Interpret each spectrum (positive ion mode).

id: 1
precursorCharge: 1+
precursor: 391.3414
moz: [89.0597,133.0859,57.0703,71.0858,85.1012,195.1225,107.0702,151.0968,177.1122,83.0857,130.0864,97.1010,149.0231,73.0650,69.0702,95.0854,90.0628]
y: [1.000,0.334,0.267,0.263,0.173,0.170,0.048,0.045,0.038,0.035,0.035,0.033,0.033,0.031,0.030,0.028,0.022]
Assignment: Composition C22H47O5+; not identified further. It comes off at 8.0 min.
Assigned peaks: 195.1225 C8H19O5+ | 151.0968 C6H15O4+ | 107.0702 C4H11O3+ | 85.1012 C6H13+ | 71.0858 C5H11+ | 57.0703 C4H9+

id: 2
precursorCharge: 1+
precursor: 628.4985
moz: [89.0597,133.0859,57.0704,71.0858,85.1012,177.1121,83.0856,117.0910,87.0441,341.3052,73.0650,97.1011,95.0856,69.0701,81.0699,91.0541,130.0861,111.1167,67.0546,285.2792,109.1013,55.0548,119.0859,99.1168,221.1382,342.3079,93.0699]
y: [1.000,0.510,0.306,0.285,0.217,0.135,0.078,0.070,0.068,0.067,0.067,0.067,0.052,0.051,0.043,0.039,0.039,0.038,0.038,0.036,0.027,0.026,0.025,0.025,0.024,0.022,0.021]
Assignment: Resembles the [M+NH4]+ spectrum of Polidocanol (CCCCCCCCCCCCOCCOCCOCCOCCOCCOCCOCCOCCOCCO, m/z 600.4681); the precursor differs by +C2H4. Formula C32H66O10, [M+NH4]+. Most simply C2H4 more (chain two carbons longer, or two methyls), position undetermined. The link is tentative. It comes off at 7.8 min.
Assigned peaks: 285.2792 C18H37O2+ | 221.1382 C10H21O5+ | 177.1121 C8H17O4+ | 133.0859 C6H13O3+ | 117.0910 C6H13O2+ | 111.1167 C8H15+ | 99.1168 C7H15+ | 97.1011 C7H13+ | 89.0597 C4H9O2+ | 87.0441 C4H7O2+ | 85.1012 C6H13+ | 83.0856 C6H11+ | 73.0650 C4H9O+ | 71.0858 C5H11+ | 69.0701 C5H9+ | 57.0704 C4H9+ | 55.0548 C4H7+

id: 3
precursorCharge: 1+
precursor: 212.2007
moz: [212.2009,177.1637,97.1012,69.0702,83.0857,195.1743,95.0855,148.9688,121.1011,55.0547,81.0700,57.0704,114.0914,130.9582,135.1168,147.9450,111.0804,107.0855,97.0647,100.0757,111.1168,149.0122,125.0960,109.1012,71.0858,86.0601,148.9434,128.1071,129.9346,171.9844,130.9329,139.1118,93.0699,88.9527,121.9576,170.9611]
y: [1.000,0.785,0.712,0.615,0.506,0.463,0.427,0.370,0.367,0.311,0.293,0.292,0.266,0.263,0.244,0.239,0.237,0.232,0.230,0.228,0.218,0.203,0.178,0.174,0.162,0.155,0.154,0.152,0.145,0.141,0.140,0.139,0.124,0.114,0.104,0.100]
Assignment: Composition C13H26NO+; not identified further. It comes off at 7.8 min.
Assigned peaks: 212.2009 C13H26NO+ precursor | 195.1743 C13H23O+ (NH3 lost) | 177.1637 C13H21+ (H2O + NH3 lost) | 139.1118 C9H15O+ (C4H11N lost) | 135.1168 C10H15+ (C3H11NO lost) | 128.1071 C7H14NO+ (C6H12 lost) | 125.0960 C8H13O+ (C5H13N lost) | 114.0914 C6H12NO+ (C7H14 lost) | 111.1168 C8H15+ | 111.0804 C7H11O+ | 109.1012 C8H13+ | 107.0855 C8H11+ | 100.0757 C5H10NO+ | 97.1012 C7H13+ | 97.0647 C6H9O+ | 95.0855 C7H11+ | 93.0699 C7H9+ | 86.0601 C4H8NO+ | 83.0857 C6H11+ | 81.0700 C6H9+ | 71.0858 C5H11+ | 69.0702 C5H9+ | 57.0704 C4H9+ | 55.0547 C4H7+

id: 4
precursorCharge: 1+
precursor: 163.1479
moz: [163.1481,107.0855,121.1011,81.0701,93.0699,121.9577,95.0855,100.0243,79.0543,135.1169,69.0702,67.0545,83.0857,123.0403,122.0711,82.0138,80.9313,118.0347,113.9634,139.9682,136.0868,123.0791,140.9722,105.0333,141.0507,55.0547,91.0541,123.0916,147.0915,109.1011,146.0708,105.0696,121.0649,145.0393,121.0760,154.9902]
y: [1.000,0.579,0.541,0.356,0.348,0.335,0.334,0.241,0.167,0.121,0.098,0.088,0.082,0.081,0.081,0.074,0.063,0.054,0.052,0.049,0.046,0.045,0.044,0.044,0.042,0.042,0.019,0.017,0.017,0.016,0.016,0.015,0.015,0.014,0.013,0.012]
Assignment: Composition C12H19+; not identified further. It comes off at 7.8 min.
Assigned peaks: 163.1481 C12H19+ precursor | 135.1169 C10H15+ (C2H4 lost) | 121.1011 C9H13+ (C3H6 lost) | 107.0855 C8H11+ (C4H8 lost) | 95.0855 C7H11+ (C5H8 lost) | 93.0699 C7H9+ (C5H10 lost) | 83.0857 C6H11+ (C6H8 lost) | 81.0701 C6H9+ (C6H10 lost) | 79.0543 C6H7+ (C6H12 lost) | 69.0702 C5H9+ (C7H10 lost) | 67.0545 C5H7+ (C7H12 lost) | 55.0547 C4H7+

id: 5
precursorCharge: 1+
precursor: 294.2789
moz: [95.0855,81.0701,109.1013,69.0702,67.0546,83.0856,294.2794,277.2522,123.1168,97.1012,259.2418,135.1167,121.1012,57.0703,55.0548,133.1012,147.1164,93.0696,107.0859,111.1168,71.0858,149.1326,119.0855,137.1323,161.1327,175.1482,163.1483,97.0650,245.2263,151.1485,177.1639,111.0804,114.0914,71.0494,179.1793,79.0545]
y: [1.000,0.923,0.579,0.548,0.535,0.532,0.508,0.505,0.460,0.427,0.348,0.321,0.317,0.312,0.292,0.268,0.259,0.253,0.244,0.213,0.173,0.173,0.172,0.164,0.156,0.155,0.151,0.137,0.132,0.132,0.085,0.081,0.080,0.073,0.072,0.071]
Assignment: Tentative composition C19H36NO+. Another ion of the same compound would help confirm this. It comes off at 7.7 min.
Assigned peaks: 294.2794 C19H36NO+ precursor | 277.2522 C19H33O+ (NH3 lost) | 259.2418 C19H31+ (H2O + NH3 lost) | 245.2263 C18H29+ (CH7NO lost) | 179.1793 C13H23+ | 177.1639 C13H21+ | 163.1483 C12H19+ | 161.1327 C12H17+ | 151.1485 C11H19+ | 149.1326 C11H17+ | 147.1164 C11H15+ | 137.1323 C10H17+ | 135.1167 C10H15+ | 133.1012 C10H13+ | 123.1168 C9H15+ | 121.1012 C9H13+ | 119.0855 C9H11+ | 114.0914 C6H12NO+ | 111.1168 C8H15+ | 111.0804 C7H11O+ | 109.1013 C8H13+ | 107.0859 C8H11+ | 97.1012 C7H13+ | 97.0650 C6H9O+ | 95.0855 C7H11+ | 93.0696 C7H9+ | 83.0856 C6H11+ | 81.0701 C6H9+ | 79.0545 C6H7+ | 71.0858 C5H11+ | 71.0494 C4H7O+ | 69.0702 C5H9+ | 67.0546 C5H7+ | 57.0703 C4H9+ | 55.0548 C4H7+

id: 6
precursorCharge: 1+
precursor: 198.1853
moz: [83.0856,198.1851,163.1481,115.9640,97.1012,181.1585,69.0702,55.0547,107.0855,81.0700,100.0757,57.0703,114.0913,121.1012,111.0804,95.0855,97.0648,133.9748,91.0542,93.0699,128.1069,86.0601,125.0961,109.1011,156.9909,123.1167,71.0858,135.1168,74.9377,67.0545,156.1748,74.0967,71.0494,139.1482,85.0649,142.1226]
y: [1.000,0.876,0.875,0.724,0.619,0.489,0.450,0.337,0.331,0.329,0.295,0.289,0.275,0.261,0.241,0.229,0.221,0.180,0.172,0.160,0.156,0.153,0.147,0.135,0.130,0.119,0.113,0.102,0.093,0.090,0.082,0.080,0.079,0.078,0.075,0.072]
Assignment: Composition C12H24NO+; not identified further. It comes off at 7.8 min.
Assigned peaks: 198.1851 C12H24NO+ precursor | 181.1585 C12H21O+ (NH3 lost) | 163.1481 C12H19+ (H2O + NH3 lost) | 156.1748 C10H22N+ (C2H2O lost) | 142.1226 C8H16NO+ (C4H8 lost) | 139.1482 C10H19+ (C2H5NO lost) | 135.1168 C10H15+ (C2H9NO lost) | 128.1069 C7H14NO+ (C5H10 lost) | 125.0961 C8H13O+ (C4H11N lost) | 123.1167 C9H15+ (C3H9NO lost) | 121.1012 C9H13+ (C3H11NO lost) | 114.0913 C6H12NO+ (C6H12 lost) | 111.0804 C7H11O+ (C5H13N lost) | 109.1011 C8H13+ (C4H11NO lost) | 107.0855 C8H11+ (C4H13NO lost) | 100.0757 C5H10NO+ (C7H14 lost) | 97.1012 C7H13+ | 97.0648 C6H9O+ | 95.0855 C7H11+ | 93.0699 C7H9+ | 91.0542 C7H7+ | 86.0601 C4H8NO+ | 85.0649 C5H9O+ | 83.0856 C6H11+ | 81.0700 C6H9+ | 74.0967 C4H12N+ | 71.0858 C5H11+ | 71.0494 C4H7O+ | 69.0702 C5H9+ | 67.0545 C5H7+ | 57.0703 C4H9+ | 55.0547 C4H7+
Chance of each structure for C12H25NO2 [M+H-H2O]+: 0.07 3-hydroxydodecanamide, CCCCCCCCCC(O)CC(N)=O | 0.03 CCCCCCC(O)CCCCC(N)=O (in silico) | 0.90 not listed

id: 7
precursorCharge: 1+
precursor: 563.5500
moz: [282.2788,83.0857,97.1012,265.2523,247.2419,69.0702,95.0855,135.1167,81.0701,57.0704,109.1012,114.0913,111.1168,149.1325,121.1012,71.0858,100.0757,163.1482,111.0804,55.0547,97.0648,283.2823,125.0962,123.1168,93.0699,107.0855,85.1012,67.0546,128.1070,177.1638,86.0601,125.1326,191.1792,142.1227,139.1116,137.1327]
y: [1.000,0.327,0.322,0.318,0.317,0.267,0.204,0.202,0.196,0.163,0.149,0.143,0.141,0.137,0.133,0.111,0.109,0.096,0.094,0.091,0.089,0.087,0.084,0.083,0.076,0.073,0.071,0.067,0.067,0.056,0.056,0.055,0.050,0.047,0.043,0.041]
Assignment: Composition C36H71N2O2+; not identified further. It comes off at 7.8 min.
Assigned peaks: 282.2788 C18H36NO+ | 265.2523 C18H33O+ | 247.2419 C18H31+ | 191.1792 C14H23+ | 177.1638 C13H21+ | 163.1482 C12H19+ | 149.1325 C11H17+ | 142.1227 C8H16NO+ | 139.1116 C9H15O+ | 137.1327 C10H17+ | 135.1167 C10H15+ | 128.1070 C7H14NO+ | 125.1326 C9H17+ | 125.0962 C8H13O+ | 123.1168 C9H15+ | 121.1012 C9H13+ | 114.0913 C6H12NO+ | 111.1168 C8H15+ | 111.0804 C7H11O+ | 109.1012 C8H13+ | 107.0855 C8H11+ | 100.0757 C5H10NO+ | 97.1012 C7H13+ | 97.0648 C6H9O+ | 95.0855 C7H11+ | 93.0699 C7H9+ | 86.0601 C4H8NO+ | 85.1012 C6H13+ | 83.0857 C6H11+ | 81.0701 C6H9+ | 71.0858 C5H11+ | 69.0702 C5H9+ | 67.0546 C5H7+ | 57.0704 C4H9+ | 55.0547 C4H7+

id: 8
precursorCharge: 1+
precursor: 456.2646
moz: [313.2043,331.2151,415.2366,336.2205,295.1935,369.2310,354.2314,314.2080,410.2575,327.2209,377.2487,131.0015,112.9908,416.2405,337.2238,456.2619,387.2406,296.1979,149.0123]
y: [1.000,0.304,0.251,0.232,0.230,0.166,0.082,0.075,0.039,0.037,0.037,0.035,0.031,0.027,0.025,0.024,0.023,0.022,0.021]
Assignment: No annotation. It comes off at 7.8 min.

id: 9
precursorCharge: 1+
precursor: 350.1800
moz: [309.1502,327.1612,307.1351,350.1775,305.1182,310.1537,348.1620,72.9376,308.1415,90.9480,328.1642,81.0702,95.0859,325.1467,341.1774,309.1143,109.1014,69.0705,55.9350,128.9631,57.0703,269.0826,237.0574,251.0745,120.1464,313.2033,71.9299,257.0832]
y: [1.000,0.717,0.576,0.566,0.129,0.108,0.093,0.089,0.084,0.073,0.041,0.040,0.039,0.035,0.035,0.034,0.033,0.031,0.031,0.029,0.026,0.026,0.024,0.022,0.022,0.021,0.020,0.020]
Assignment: Unknown. It comes off at 7.7 min.

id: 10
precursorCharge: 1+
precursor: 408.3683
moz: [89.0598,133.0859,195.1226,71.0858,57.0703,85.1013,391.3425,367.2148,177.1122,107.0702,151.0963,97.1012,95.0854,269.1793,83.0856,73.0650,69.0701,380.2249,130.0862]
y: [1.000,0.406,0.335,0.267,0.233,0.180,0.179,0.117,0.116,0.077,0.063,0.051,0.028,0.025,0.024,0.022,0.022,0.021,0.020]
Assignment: C22H50NO5+; most likely C22H46O5 as [M+NH4]+. No structure assigned. It comes off at 8.0 min.
Assigned peaks: 391.3425 C22H47O5+ (NH3 lost) | 195.1226 C8H19O5+ | 151.0963 C6H15O4+ | 107.0702 C4H11O3+ | 97.1012 C7H13+ | 85.1013 C6H13+ | 71.0858 C5H11+ | 57.0703 C4H9+
Chance of each structure for C22H46O5 [M+NH4]+: 0.62 2-[2-[2-(2-tetradecoxyethoxy)ethoxy]ethoxy]ethanol, CCCCCCCCCCCCCCOCCOCCOCCOCCO | 0.38 not listed

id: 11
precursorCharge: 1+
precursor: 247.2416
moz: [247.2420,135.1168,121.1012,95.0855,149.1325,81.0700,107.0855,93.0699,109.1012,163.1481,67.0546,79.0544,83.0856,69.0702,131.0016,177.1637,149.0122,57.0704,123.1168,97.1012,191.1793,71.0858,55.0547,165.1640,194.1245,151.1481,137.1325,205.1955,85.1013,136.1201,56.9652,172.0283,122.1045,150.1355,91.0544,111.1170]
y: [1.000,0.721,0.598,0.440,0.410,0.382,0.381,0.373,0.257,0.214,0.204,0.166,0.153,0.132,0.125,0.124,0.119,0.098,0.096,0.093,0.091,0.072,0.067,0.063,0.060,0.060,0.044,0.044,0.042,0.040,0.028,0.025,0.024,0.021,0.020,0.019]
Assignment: Composition C18H31+; not identified further. It comes off at 7.8 min.
Assigned peaks: 247.2420 C18H31+ precursor | 205.1955 C15H25+ (C3H6 lost) | 191.1793 C14H23+ (C4H8 lost) | 177.1637 C13H21+ (C5H10 lost) | 165.1640 C12H21+ (C6H10 lost) | 163.1481 C12H19+ (C6H12 lost) | 151.1481 C11H19+ (C7H12 lost) | 149.1325 C11H17+ (C7H14 lost) | 137.1325 C10H17+ | 135.1168 C10H15+ | 123.1168 C9H15+ | 121.1012 C9H13+ | 109.1012 C8H13+ | 107.0855 C8H11+ | 97.1012 C7H13+ | 95.0855 C7H11+ | 93.0699 C7H9+ | 85.1013 C6H13+ | 83.0856 C6H11+ | 81.0700 C6H9+ | 79.0544 C6H7+ | 71.0858 C5H11+ | 69.0702 C5H9+ | 67.0546 C5H7+ | 57.0704 C4H9+ | 55.0547 C4H7+

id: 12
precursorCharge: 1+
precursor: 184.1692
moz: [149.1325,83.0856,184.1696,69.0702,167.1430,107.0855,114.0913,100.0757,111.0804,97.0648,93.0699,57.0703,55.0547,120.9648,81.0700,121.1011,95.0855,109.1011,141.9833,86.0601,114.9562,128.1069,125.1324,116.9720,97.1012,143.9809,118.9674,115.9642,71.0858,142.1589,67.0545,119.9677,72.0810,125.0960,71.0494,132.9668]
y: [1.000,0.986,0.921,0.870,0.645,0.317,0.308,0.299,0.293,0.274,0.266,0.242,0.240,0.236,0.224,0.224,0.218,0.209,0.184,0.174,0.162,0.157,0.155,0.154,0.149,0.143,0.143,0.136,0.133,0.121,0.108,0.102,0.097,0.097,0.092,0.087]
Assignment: Composition C11H22NO+; not identified further. It comes off at 7.8 min.
Assigned peaks: 184.1696 C11H22NO+ precursor | 167.1430 C11H19O+ (NH3 lost) | 149.1325 C11H17+ (H2O + NH3 lost) | 142.1589 C9H20N+ (C2H2O lost) | 128.1069 C7H14NO+ (C4H8 lost) | 125.1324 C9H17+ (C2H5NO lost) | 125.0960 C8H13O+ (C3H9N lost) | 121.1011 C9H13+ (C2H9NO lost) | 114.0913 C6H12NO+ (C5H10 lost) | 111.0804 C7H11O+ (C4H11N lost) | 109.1011 C8H13+ (C3H9NO lost) | 107.0855 C8H11+ (C3H11NO lost) | 100.0757 C5H10NO+ (C6H12 lost) | 97.1012 C7H13+ (C4H9NO lost) | 97.0648 C6H9O+ (C5H13N lost) | 95.0855 C7H11+ (C4H11NO lost) | 93.0699 C7H9+ (C4H13NO lost) | 86.0601 C4H8NO+ (C7H14 lost) | 83.0856 C6H11+ | 81.0700 C6H9+ | 72.0810 C4H10N+ | 71.0858 C5H11+ | 71.0494 C4H7O+ | 69.0702 C5H9+ | 67.0545 C5H7+ | 57.0703 C4H9+ | 55.0547 C4H7+

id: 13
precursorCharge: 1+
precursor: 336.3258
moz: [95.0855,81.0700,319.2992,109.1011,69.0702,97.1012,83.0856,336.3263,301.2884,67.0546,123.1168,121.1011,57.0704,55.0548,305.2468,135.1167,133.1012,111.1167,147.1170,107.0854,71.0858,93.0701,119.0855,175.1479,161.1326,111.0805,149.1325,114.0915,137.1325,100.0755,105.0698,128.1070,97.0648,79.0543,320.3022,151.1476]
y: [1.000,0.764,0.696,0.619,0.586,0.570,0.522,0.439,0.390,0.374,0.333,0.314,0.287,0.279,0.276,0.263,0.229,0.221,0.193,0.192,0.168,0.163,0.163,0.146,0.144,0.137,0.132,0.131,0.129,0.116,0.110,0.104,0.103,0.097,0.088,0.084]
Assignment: Composition C22H42NO+; not identified further. It comes off at 7.7 min.
Assigned peaks: 336.3263 C22H42NO+ precursor | 319.2992 C22H39O+ (NH3 lost) | 301.2884 C22H37+ (H2O + NH3 lost) | 175.1479 C13H19+ | 161.1326 C12H17+ | 151.1476 C11H19+ | 149.1325 C11H17+ | 147.1170 C11H15+ | 137.1325 C10H17+ | 135.1167 C10H15+ | 133.1012 C10H13+ | 128.1070 C7H14NO+ | 123.1168 C9H15+ | 121.1011 C9H13+ | 119.0855 C9H11+ | 114.0915 C6H12NO+ | 111.1167 C8H15+ | 111.0805 C7H11O+ | 109.1011 C8H13+ | 107.0854 C8H11+ | 105.0698 C8H9+ | 100.0755 C5H10NO+ | 97.1012 C7H13+ | 97.0648 C6H9O+ | 95.0855 C7H11+ | 93.0701 C7H9+ | 83.0856 C6H11+ | 81.0700 C6H9+ | 79.0543 C6H7+ | 71.0858 C5H11+ | 69.0702 C5H9+ | 67.0546 C5H7+ | 57.0704 C4H9+ | 55.0548 C4H7+

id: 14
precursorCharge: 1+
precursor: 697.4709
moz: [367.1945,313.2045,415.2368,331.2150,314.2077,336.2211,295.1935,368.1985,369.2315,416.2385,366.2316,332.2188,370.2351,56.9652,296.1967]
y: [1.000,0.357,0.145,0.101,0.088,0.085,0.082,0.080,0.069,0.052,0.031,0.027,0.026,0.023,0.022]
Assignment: Unknown. It comes off at 7.8 min.

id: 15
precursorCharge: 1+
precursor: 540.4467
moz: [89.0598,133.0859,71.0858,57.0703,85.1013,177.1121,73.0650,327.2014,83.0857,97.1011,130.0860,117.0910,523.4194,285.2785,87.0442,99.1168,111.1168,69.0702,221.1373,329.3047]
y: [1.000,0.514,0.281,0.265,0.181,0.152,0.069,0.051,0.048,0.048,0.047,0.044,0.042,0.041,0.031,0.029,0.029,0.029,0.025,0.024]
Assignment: C28H62NO8+; most likely C28H58O8 as [M+NH4]+. No structure assigned. Likely class: Organooxygen compounds. It comes off at 7.9 min.
Assigned peaks: 523.4194 C28H59O8+ (NH3 lost) | 327.2014 C14H31O8+ | 285.2785 C18H37O2+ | 117.0910 C6H13O2+ | 97.1011 C7H13+ | 85.1013 C6H13+ | 83.0857 C6H11+ | 73.0650 C4H9O+ | 71.0858 C5H11+ | 57.0703 C4H9+
Chance of each structure for C28H58O8 [M+NH4]+: 0.48 CCCCCCCCCCCCCCOCCOCCOCCOCCOCCOCCOCCO | 0.52 not listed

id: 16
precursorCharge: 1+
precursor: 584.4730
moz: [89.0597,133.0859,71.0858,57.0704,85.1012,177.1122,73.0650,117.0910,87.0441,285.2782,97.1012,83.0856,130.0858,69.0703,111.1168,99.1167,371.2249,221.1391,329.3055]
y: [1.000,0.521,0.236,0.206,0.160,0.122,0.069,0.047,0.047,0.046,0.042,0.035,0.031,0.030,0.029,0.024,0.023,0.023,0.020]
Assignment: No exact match. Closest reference: Polidocanol, CCCCCCCCCCCCOCCOCCOCCOCCOCCOCCOCCOCCOCCO ([M+NH4]+ 600.4681), shifted by -15.9949 (-O). That gives C30H62O9 ([M+NH4]+). Suggests one oxygen fewer (a deoxy form). It comes off at 7.9 min.
Assigned peaks: 285.2782 C18H37O2+ | 221.1391 C10H21O5+ | 177.1122 C8H17O4+ | 133.0859 C6H13O3+ | 117.0910 C6H13O2+ | 111.1168 C8H15+ | 99.1167 C7H15+ | 97.1012 C7H13+ | 89.0597 C4H9O2+ | 87.0441 C4H7O2+ | 85.1012 C6H13+ | 83.0856 C6H11+ | 73.0650 C4H9O+ | 71.0858 C5H11+ | 69.0703 C5H9+ | 57.0704 C4H9+

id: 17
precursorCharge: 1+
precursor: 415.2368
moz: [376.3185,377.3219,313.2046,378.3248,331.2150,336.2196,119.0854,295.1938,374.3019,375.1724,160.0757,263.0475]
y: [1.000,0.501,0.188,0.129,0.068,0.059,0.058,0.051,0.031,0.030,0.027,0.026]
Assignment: Not annotated. It comes off at 7.7 min.

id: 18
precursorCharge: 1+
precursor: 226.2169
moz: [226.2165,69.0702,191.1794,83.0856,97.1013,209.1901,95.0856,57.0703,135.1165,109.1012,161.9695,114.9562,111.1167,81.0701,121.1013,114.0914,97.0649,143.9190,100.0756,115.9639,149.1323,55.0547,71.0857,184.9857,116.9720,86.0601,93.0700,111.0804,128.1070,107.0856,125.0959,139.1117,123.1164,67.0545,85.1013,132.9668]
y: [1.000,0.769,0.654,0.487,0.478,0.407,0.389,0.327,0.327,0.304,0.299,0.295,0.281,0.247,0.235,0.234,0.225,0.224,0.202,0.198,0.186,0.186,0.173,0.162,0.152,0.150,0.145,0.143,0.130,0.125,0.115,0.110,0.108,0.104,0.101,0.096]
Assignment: Composition C14H28NO+; not identified further. It comes off at 7.8 min.
Assigned peaks: 226.2165 C14H28NO+ precursor | 209.1901 C14H25O+ (NH3 lost) | 191.1794 C14H23+ (H2O + NH3 lost) | 149.1323 C11H17+ (C3H11NO lost) | 139.1117 C9H15O+ (C5H13N lost) | 128.1070 C7H14NO+ (C7H14 lost) | 125.0959 C8H13O+ | 123.1164 C9H15+ | 121.1013 C9H13+ | 114.0914 C6H12NO+ | 111.1167 C8H15+ | 111.0804 C7H11O+ | 109.1012 C8H13+ | 107.0856 C8H11+ | 100.0756 C5H10NO+ | 97.1013 C7H13+ | 97.0649 C6H9O+ | 95.0856 C7H11+ | 93.0700 C7H9+ | 86.0601 C4H8NO+ | 85.1013 C6H13+ | 83.0856 C6H11+ | 81.0701 C6H9+ | 71.0857 C5H11+ | 69.0702 C5H9+ | 67.0545 C5H7+ | 57.0703 C4H9+ | 55.0547 C4H7+

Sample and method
Organism or sample type: Mus musculus
Mass spectrometer: Q Exactive
Material: serum
Extract: methanol-water (4:1)
Health: healthy
Strain: C57BL/6N
Treatment: control (no sleep deprivation)
Method: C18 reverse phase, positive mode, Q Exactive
Title: ONR Primary - plasma
